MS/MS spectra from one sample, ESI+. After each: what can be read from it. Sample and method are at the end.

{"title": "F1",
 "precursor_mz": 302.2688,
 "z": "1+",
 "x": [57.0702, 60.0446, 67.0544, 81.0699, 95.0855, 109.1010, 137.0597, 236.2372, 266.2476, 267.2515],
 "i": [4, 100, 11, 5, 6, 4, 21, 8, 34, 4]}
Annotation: Likely formula C17H35NO3 ([M+H]+, ion C17H36NO3+). RT 305 s.
Peak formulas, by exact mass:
  60.0446: C2H6NO+
  67.0544: C5H7+
  81.0699: C6H9+
  95.0855: C7H11+
  236.2372: C16H30N+
  266.2476: C17H32NO+

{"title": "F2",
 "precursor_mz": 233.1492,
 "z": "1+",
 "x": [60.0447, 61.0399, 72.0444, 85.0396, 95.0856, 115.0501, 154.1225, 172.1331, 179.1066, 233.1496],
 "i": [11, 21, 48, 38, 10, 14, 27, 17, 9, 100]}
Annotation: Composition C10H21N2O4+; not identified further. RT 96 s.
Peak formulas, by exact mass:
  60.0447: C2H6NO+
  72.0444: C3H6NO+
  85.0396: C3H5N2O+
  95.0856: C7H11+
  115.0501: C4H7N2O2+
  154.1225: C9H16NO+
  172.1331: C9H18NO2+
  233.1496: C10H21N2O4+ precursor

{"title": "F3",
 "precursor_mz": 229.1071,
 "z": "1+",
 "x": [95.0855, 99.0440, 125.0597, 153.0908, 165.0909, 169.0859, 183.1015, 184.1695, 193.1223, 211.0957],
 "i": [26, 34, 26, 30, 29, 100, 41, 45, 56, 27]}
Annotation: Composition C11H17O5+; not identified further. RT 159 s.
Peak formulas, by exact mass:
  95.0855: C7H11+
  99.0440: C5H7O2+
  125.0597: C7H9O2+
  153.0908: C9H13O2+
  165.0909: C10H13O2+
  169.0859: C9H13O3+
  183.1015: C10H15O3+
  211.0957: C11H15O4+

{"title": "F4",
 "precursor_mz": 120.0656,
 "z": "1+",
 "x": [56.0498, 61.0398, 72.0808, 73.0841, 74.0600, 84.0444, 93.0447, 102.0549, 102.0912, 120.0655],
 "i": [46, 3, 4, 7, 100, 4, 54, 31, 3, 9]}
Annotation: Likely formula C4H9NO3 ([M+H]+, ion C4H10NO3+). RT 15 s.
Ranked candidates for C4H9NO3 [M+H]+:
  threonine, CC(O)C(N)C(=O)O, p=0.16
  other, p=0.84
Peak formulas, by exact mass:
  56.0498: C3H6N+
  74.0600: C3H8NO+
  84.0444: C4H6NO+
  102.0549: C4H8NO2+
  120.0655: C4H10NO3+ precursor

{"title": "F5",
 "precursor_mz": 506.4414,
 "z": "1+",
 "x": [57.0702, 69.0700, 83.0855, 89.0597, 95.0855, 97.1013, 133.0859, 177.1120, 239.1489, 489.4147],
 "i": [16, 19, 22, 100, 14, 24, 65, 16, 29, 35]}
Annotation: Composition C28H60NO6+; not identified further. Likely class: Organooxygen compounds. RT 536 s.
Peak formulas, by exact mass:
  57.0702: C4H9+
  69.0700: C5H9+
  83.0855: C6H11+
  95.0855: C7H11+
  97.1013: C7H13+
  239.1489: C10H23O6+
  489.4147: C28H57O6+

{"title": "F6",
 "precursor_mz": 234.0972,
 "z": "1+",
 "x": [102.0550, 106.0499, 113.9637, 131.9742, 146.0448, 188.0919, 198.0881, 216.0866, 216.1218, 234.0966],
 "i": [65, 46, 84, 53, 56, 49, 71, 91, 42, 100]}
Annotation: Composition C9H16NO6+; not identified further. Likely class: Carboxylic acids and derivatives. RT 21 s.
Ranked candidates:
  3-[bis(2-carboxyethyl)amino]propanoic acid, O=C(O)CCN(CCC(=O)O)CCC(=O)O as [M+H]+, p=0.20
  N-(1-Deoxy-1-fructosyl)alanine, CC(NCC1(O)OC(CO)C(O)C1O)C(=O)O as [M+H-H2O]+, p=0.04
  other, p=0.76
Peak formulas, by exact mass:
  102.0550: C4H8NO2+
  106.0499: C3H8NO3+
  146.0448: C5H8NO4+
  188.0919: C8H14NO4+
  216.0866: C9H14NO5+
  234.0966: C9H16NO6+ precursor

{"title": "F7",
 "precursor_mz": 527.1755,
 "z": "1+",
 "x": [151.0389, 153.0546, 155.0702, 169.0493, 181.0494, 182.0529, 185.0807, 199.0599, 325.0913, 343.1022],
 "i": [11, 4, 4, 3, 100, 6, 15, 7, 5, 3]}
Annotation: Composition C24H31O13+; not identified further. RT 186 s.
Peak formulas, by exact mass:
  151.0389: C8H7O3+
  153.0546: C8H9O3+
  181.0494: C9H9O4+
  185.0807: C9H13O4+
  199.0599: C9H11O5+
  325.0913: C15H17O8+

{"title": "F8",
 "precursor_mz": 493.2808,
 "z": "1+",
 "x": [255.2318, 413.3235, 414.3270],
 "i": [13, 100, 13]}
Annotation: Likely formula C22H46O8S ([M+Na]+, ion C22H46NaO8S+). RT 461 s.
Peak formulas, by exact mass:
  255.2318: C16H31O2+
  413.3235: C22H46NaO5+

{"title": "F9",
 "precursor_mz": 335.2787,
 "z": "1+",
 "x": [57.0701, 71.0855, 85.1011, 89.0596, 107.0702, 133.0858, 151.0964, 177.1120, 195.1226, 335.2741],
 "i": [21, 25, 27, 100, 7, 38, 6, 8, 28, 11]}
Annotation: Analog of 3,6,9,12-Tetraoxatetracosan-1-ol (CCCCCCCCCCCCOCCOCCOCCOCCO); mass difference -28.0313, -C2H4. Ion C18H39O5+, neutral C18H38O5. Likely change: C2H4 fewer (chain two carbons shorter). The scaffold is a hypothesis. RT 392 s.
Peak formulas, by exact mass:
  57.0701: C4H9+
  71.0855: C5H11+
  85.1011: C6H13+
  107.0702: C4H11O3+
  151.0964: C6H15O4+
  195.1226: C8H19O5+

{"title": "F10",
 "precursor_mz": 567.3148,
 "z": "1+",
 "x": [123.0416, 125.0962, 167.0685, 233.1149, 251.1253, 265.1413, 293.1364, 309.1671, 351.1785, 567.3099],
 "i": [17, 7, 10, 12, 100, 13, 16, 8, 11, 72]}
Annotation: No confident match or formula. RT 302 s.

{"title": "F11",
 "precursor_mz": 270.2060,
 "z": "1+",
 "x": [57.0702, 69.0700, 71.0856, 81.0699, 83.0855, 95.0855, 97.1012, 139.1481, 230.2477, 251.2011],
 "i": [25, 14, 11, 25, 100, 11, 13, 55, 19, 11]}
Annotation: Likely formula C15H24O3 ([M+NH4]+, ion C15H28NO3+). RT 340 s.
Peak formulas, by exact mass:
  57.0702: C4H9+
  69.0700: C5H9+
  71.0856: C5H11+
  81.0699: C6H9+
  83.0855: C6H11+
  95.0855: C7H11+
  97.1012: C7H13+
  139.1481: C10H19+

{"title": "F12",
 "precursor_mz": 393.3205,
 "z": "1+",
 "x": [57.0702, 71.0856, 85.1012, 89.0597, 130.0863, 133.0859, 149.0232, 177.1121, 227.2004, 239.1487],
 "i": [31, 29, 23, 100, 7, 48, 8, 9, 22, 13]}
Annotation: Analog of Laureth-5 (CCCCCCCCCCCCOCCOCCOCCOCCOCCO); mass difference -14.0157, -CH2. Likely C21H44O6, observed as [M+H]+. Probably one CH2 fewer (demethylated form or lower homolog); the site is not known. The formula is firmer than the structure. RT 416 s.
Peak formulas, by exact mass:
  57.0702: C4H9+
  71.0856: C5H11+
  85.1012: C6H13+
  239.1487: C10H23O6+

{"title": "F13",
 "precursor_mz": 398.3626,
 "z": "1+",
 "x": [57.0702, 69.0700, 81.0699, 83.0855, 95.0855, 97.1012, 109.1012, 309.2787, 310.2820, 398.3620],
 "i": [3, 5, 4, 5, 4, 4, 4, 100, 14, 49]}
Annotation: Composition C24H48NO3+; not identified further. Likely class: Fatty Acyls. RT 427 s.
Ranked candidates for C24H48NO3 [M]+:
  CCCCCCCCC=CCCCCCCCC(=O)OCC[N+](C)(C)CCO, p=0.46
  other, p=0.54
Peak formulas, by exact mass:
  69.0700: C5H9+
  83.0855: C6H11+
  309.2787: C20H37O2+
  398.3620: C24H48NO3+ precursor

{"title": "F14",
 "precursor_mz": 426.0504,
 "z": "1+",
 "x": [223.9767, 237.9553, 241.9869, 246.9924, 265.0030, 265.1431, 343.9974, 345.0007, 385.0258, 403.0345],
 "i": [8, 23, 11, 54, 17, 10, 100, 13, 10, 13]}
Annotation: Unassigned. RT 92 s.

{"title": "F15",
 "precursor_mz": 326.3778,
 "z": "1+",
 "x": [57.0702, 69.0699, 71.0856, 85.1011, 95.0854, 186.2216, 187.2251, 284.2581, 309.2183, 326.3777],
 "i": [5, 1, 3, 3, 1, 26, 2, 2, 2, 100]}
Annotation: Didecyl-dimethylammonium, CCCCCCCCCC[N+](C)(C)CCCCCCCCCC or a close isomer (C22H48N, [M]+). RT 428 s.
Ranked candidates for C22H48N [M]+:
  Didecyl-dimethylammonium, CCCCCCCCCC[N+](C)(C)CCCCCCCCCC, p=0.92
  other, p=0.08
Peak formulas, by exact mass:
  57.0702: C4H9+
  69.0699: C5H9+
  71.0856: C5H11+
  85.1011: C6H13+
  186.2216: C12H28N+
  326.3777: C22H48N+ precursor

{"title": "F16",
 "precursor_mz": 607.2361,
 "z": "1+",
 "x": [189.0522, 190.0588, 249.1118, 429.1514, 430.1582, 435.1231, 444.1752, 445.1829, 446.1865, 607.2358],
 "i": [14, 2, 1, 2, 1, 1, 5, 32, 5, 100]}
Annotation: Likely formula C28H40O13 ([M+Na]+, ion C28H40NaO13+). RT 185 s.
Ranked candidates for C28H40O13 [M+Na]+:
  COc1cc(CC(CO)C(CO)Cc2cc(OC)c(OC3OC(CO)C(O)C(O)C3O)c(OC)c2)cc(OC)c1O, p=0.45
  COCC(Cc1cc(OC)c(O)c(OC)c1)C(COC1OC(CO)C(O)C(O)C1O)Cc1cc(O)c(O)c(OC)c1, p=0.04
  COc1cc(CC(CO)C(COC2OC(CO)C(O)C(O)C2O)Cc2cc(OC)c(O)c(OC)c2)cc(OC)c1O, p=0.03
  other, p=0.48
Peak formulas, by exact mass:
  189.0522: C9H10NaO3+
  429.1514: C21H26NaO8+
  444.1752: C22H29NaO8+•
  445.1829: C22H30NaO8+
  607.2358: C28H40NaO13+ precursor

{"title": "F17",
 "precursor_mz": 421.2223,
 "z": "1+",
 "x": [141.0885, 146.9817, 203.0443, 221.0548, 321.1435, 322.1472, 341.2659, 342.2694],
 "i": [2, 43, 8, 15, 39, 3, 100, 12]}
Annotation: No confident match or formula. RT 403 s.

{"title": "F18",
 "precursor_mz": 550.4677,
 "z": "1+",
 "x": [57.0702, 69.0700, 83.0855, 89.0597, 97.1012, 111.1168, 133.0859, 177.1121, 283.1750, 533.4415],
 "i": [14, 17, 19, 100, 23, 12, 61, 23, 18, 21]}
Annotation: Composition C30H64NO7+; not identified further. RT 534 s.
Peak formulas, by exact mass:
  57.0702: C4H9+
  69.0700: C5H9+
  83.0855: C6H11+
  97.1012: C7H13+
  111.1168: C8H15+
  283.1750: C12H27O7+
  533.4415: C30H61O7+

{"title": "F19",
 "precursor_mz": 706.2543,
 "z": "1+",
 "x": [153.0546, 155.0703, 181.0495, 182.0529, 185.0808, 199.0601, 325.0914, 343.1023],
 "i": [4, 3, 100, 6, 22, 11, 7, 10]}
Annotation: Likely formula C30H40O18 ([M+NH4]+, ion C30H44NO18+). Likely class: Tannins. RT 188 s.
Peak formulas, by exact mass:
  181.0495: C9H9O4+
  185.0808: C9H13O4+
  199.0601: C9H11O5+
  325.0914: C15H17O8+
  343.1023: C15H19O9+

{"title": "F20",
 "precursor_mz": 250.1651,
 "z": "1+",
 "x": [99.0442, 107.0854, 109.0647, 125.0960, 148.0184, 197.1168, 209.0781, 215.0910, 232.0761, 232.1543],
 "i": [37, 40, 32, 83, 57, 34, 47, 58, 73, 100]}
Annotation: Composition C11H24NO5+; not identified further. RT 32 s.
Peak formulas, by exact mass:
  99.0442: C5H7O2+
  107.0854: C8H11+
  109.0647: C7H9O+
  125.0960: C8H13O+
  197.1168: C11H17O3+
  232.1543: C11H22NO4+

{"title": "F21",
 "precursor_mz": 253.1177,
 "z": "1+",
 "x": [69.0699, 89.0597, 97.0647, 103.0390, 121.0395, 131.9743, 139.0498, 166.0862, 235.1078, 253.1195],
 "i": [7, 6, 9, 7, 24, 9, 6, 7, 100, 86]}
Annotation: Likely formula C12H16N2O4 ([M+H]+, ion C12H17N2O4+). RT 39 s.
Ranked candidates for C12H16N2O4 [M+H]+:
  Ser-phe, NC(CO)C(=O)NC(Cc1ccccc1)C(=O)O, p=0.10
  other, p=0.90
Peak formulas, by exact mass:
  69.0699: C5H9+
  89.0597: C4H9O2+
  97.0647: C6H9O+
  103.0390: C4H7O3+
  121.0395: C6H5N2O+
  139.0498: C6H7N2O2+
  166.0862: C9H12NO2+
  235.1078: C12H15N2O3+
  253.1195: C12H17N2O4+ precursor

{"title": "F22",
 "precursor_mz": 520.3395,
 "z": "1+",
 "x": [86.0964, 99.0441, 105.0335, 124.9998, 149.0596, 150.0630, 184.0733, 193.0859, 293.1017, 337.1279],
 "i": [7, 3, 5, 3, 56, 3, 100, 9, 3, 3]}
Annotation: Composition C26H51NO7P+; not identified further. RT 369 s.
Peak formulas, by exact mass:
  86.0964: C5H12N+
  105.0335: C7H5O+
  149.0596: C9H9O2+
  184.0733: C5H15NO4P+
  193.0859: C11H13O3+

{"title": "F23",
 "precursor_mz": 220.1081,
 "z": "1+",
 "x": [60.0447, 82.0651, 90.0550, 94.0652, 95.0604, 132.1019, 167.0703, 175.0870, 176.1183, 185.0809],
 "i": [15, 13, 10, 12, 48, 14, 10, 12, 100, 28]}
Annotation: Likely formula C11H13N3O2 ([M+H]+, ion C11H14N3O2+). RT 33 s.
Peak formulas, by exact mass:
  60.0447: C2H6NO+
  82.0651: C5H8N+
  90.0550: C3H8NO2+
  94.0652: C6H8N+
  95.0604: C5H7N2+
  175.0870: C10H11N2O+
  176.1183: C10H14N3+

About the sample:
Source given for the study: built environment
Acquired on: Q Exactive
Setting: teaching building
Surface location: water_fountain
Extract: 50% ethanol
Method: C18 positive ESI Q Exactive Plus
Material: metal surface swab
Study: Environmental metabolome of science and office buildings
